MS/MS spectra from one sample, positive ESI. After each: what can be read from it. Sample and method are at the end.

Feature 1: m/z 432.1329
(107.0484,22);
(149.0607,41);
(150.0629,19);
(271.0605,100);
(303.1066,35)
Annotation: No annotation. Retention time: 2.1 min.

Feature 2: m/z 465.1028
(123.0445,18) C7H7O2+;
(163.0396,5) C9H7O3+;
(165.0555,4) C9H9O3+;
(179.0338,13) C9H7O4+;
(203.0336,4) C11H7O4+;
(231.0654,7) C13H11O4+;
(259.0253,5);
(259.0606,8) C14H11O5+;
(271.0604,100) C15H11O5+;
(272.0642,25);
(319.0468,23);
(320.0470,4);
(337.0565,9) C15H13O9+;
(429.0832,6) C21H17O10+ (2 H2O lost)
Annotation: Ion formula C21H21O12+; adduct and structure open. (p = 0.99). Retention time: 3.1 min.

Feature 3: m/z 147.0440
(65.0396,24) C5H5+ (C4H2O2 lost);
(75.0231,6);
(90.0485,3);
(91.0545,100) C7H7+ (C2O2 lost);
(92.0578,11);
(101.0355,5);
(119.0495,29) C8H7O+ (CO lost);
(120.0516,3);
(121.0405,3);
(124.0153,3);
(129.0441,4);
(147.0435,10) C9H7O2+ precursor
Annotation: Ion formula C9H7O2+; adduct and structure open. (p = 1.00). Retention time: 3.2 min.

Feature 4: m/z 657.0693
(147.0433,10);
(271.0633,2);
(277.0342,8) C13H9O7+;
(278.0377,2);
(343.0102,2);
(365.0539,4);
(383.0672,4);
(487.0479,100) C20H16NaO13+;
(488.0508,32);
(489.0557,5);
(505.0596,7) C20H18NaO14+;
(529.1091,2);
(622.0296,3);
(657.0701,20) C27H22NaO18+ precursor
Annotation: Likely formula C27H22O18 ([M+Na]+, ion C27H22NaO18+). Likely class: Tannins. (p = 0.97). Retention time: 3.3 min.
Candidates for C27H22O18 [M+Na]+, with the chance of each: Corilagin, O=C(OC1OC2COC(=O)c3cc(O)c(O)c(O)c3-c3c(cc(O)c(O)c3O)C(=O)OC(C2O)C1O)c1cc(O)c(O)c(O)c1 (11%); O=C(OC(C(=O)CO)C1OC(=O)c2cc(O)c(O)c(O)c2-c2c(cc(O)c(O)c2O)C(=O)OCC1O)c1cc(O)c(O)c(O)c1 (8%); sanguiin h4, O=C(OC1OC(CO)C(O)C2OC(=O)c3cc(O)c(O)c(O)c3-c3c(cc(O)c(O)c3O)C(=O)OC12)c1cc(O)c(O)c(O)c1 (6%); Strictinin, O=C(OC1OC2COC(=O)c3cc(O)c(O)c(O)c3-c3c(cc(O)c(O)c3O)C(=O)OC2C(O)C1O)c1cc(O)c(O)c(O)c1 (4%); Phyllanemblinin B, O=C(OC1OC(CO)C2OC(=O)c3cc(O)c(O)c(O)c3-c3c(cc(O)c(O)c3O)C(=O)OC1C2O)c1cc(O)c(O)c(O)c1 (4%); something else (67%)

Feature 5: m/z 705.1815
(271.0598,15) C15H11O5+;
(287.0575,6);
(313.0710,35) C17H13O6+;
(314.0731,7);
(407.0766,50) C22H15O8+;
(408.0795,12);
(417.0956,7);
(419.0756,8) C23H15O8+;
(525.1206,21) C30H21O9+;
(526.1199,8);
(543.1282,100) C30H23O10+;
(544.1330,30);
(545.1337,8);
(705.1796,12) C36H33O15+ precursor
Annotation: Ion formula C36H33O15+; adduct and structure open. (p = 0.94). Retention time: 3.4 min.
Candidates, with the chance of each: OCC1OC(Oc2cc3c(O)cc(O)c(C4c5c(O)cc(O)cc5OC(c5ccc(O)cc5)C4O)c3[o+]c2-c2ccc(O)cc2)C(O)C(O)C1O as [M]+ (30%); Diinsinin, O=C1CC(c2ccc(O)cc2)Oc2c1c(O)cc1c2C2CC(c3ccc(O)c(O)c3)(Oc3cc(OC4OC(CO)C(O)C(O)C4O)cc(O)c32)O1 as [M+H]+ (3%); something else (67%)

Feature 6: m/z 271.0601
(121.0287,11) C7H5O2+;
(141.0697,2) C11H9+;
(145.0667,2);
(149.0238,1) C8H5O3+;
(169.0651,2) C12H9O+;
(173.0614,1);
(177.0194,1) C9H5O4+ (C6H6O lost);
(197.0593,3) C13H9O2+ (C2H2O3 lost);
(198.0638,1);
(215.0702,3) C13H11O3+ (C2O2 lost);
(226.0616,1);
(242.0563,1);
(243.0631,2);
(271.0600,100) C15H11O5+ precursor
Annotation: Ion formula C15H11O5+; adduct and structure open. (p = 1.00). Retention time: 3.5 min.

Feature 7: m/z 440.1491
(76.0220,6) C2H6NS+;
(105.0703,11) C8H9+;
(116.0166,4);
(130.0498,6) C5H8NO3+;
(133.0650,100) C9H9O+;
(134.0686,9);
(144.0115,5) C5H6NO2S+;
(162.0219,27) C5H8NO3S+;
(170.0272,2);
(179.0486,32);
(233.0587,13);
(245.0583,4);
(291.0639,2);
(308.0907,11) C10H18N3O6S+
Annotation: Likely formula C19H25N3O7S ([M+H]+, ion C19H26N3O7S+). Likely class: Carboxylic acids and derivatives. (p = 0.99). Retention time: 3.7 min.
Candidates for C19H25N3O7S [M+H]+, with the chance of each: O=C(O)CNC(=O)C(CS)NC(=O)CCC(NCC=Cc1ccc(O)cc1)C(=O)O (in silico) (18%); NC(CCC(=O)NC(CSC(CC=O)c1ccccc1)C(=O)NCC(=O)O)C(=O)O (13%); NC(CCC(=O)NC(CSCC=Cc1ccc(O)cc1)C(=O)NCC(=O)O)C(=O)O (9%); something else (60%)

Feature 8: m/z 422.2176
(107.0491,16) C7H7O+;
(119.0490,12) C8H7O+;
(137.0599,52) C8H9O2+;
(147.0443,28) C9H7O2+;
(151.0754,22) C9H11O2+;
(161.0599,53) C10H9O2+;
(161.0960,13) C11H13O+;
(162.0656,13);
(163.0754,100) C10H11O2+;
(181.0860,21) C10H13O3+;
(189.0910,51) C12H13O2+;
(207.1013,35) C12H15O3+;
(285.1112,10);
(311.1285,24) C19H19O4+
Annotation: Likely formula C22H28O7 ([M+NH4]+, ion C22H32NO7+). (p = 0.98). Retention time: 3.7 min.

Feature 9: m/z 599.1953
(163.0716,1);
(271.0597,1) C15H11O5+;
(303.0149,1);
(339.0789,1);
(455.1557,4) C21H27O11+;
(461.1296,2) C19H25O13+;
(467.1512,2);
(497.1623,2) C21H30NaO12+;
(537.1943,16) C24H34NaO12+ (CH2O3 lost);
(538.1978,4);
(539.1747,3) C23H32NaO13+ (C2H4O2 lost);
(540.1759,1);
(581.1873,1);
(599.1953,100)
Annotation: Likely formula C25H36O15 ([M+Na]+, ion C25H36NaO15+). (p = 0.92). Retention time: 3.7 min.
Candidates for C25H36O15 [M+Na]+, with the chance of each: CC(O)(CC(=O)O)CC(=O)OCC1OC(OCCc2ccc(O)cc2)C(OC2OCC(O)(CO)C2O)C(O)C1O (49%); CC(O)(CC(=O)O)CC(=O)OCC1OC(OCCc2ccc(O)cc2)C(O)C(OC2OCC(O)C(O)C2O)C1O (in silico) (4%); something else (47%)

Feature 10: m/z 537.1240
(121.0286,100) C7H5O2+;
(122.0316,10);
(127.0390,7) C6H7O3+;
(139.0400,3);
(159.0289,6) C6H7O5+;
(187.0384,3);
(243.0642,3);
(271.0605,14) C15H11O5+;
(287.0549,28) C15H11O6+;
(288.0601,4);
(289.0708,42) C15H13O6+;
(290.0730,7);
(303.0135,3);
(313.0706,4) C17H13O6+
Annotation: Likely formula C24H24O14 ([M+H]+, ion C24H25O14+). (p = 0.97). Retention time: 3.7 min.
Candidates for C24H24O14 [M+H]+, with the chance of each: O=C(O)CC(=O)OCC1OC(OC2=C(c3ccc(O)c(O)c3)OC3C=C(O)C=C(O)C3=C2)C(O)C(O)C1O (11%); O=C(O)CC(=O)OCC1OC(Oc2cc(O)cc(O)c2C(=O)CC(=O)c2ccc(O)cc2)C(O)C(O)C1O (in silico) (5%); something else (84%)

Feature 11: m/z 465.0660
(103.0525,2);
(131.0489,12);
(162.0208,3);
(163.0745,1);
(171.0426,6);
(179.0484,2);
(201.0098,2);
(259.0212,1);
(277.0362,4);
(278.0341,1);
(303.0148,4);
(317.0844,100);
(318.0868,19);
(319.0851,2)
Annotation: Unknown. Retention time: 3.8 min.

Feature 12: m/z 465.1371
(76.0217,2);
(123.0456,2);
(131.0493,12) C9H7O+;
(171.0420,10) C9H8NaO2+;
(177.0332,3);
(179.0474,2);
(229.0659,2);
(271.0631,3);
(277.0328,3);
(303.0140,3);
(317.0847,100) C11H18NaO9+;
(318.0883,14);
(319.0885,3);
(465.1381,23) C20H26NaO11+ precursor
Annotation: Likely formula C20H26O11 ([M+Na]+, ion C20H26NaO11+). (p = 0.96). Retention time: 3.8 min.
Candidates for C20H26O11 [M+Na]+, with the chance of each: O=C(C=Cc1ccccc1)OC1OC(COC2OCC(O)C(O)C2O)C(O)C(O)C1O (7%); O=C(C=Cc1ccccc1)OC1OC(COC2OCC(O)(CO)C2O)C(O)C(O)C1O (in silico) (4%); something else (89%)

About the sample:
Source given for the study: food metagenome
Instrument: maXis
Preparation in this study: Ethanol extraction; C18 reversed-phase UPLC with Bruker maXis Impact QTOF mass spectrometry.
Material: food
Method: C18 RP-UPLC, Bruker maXis Impact QTOF
Extract: ethanol
Dataset: ONR - Human Diet - QTOF
Accession: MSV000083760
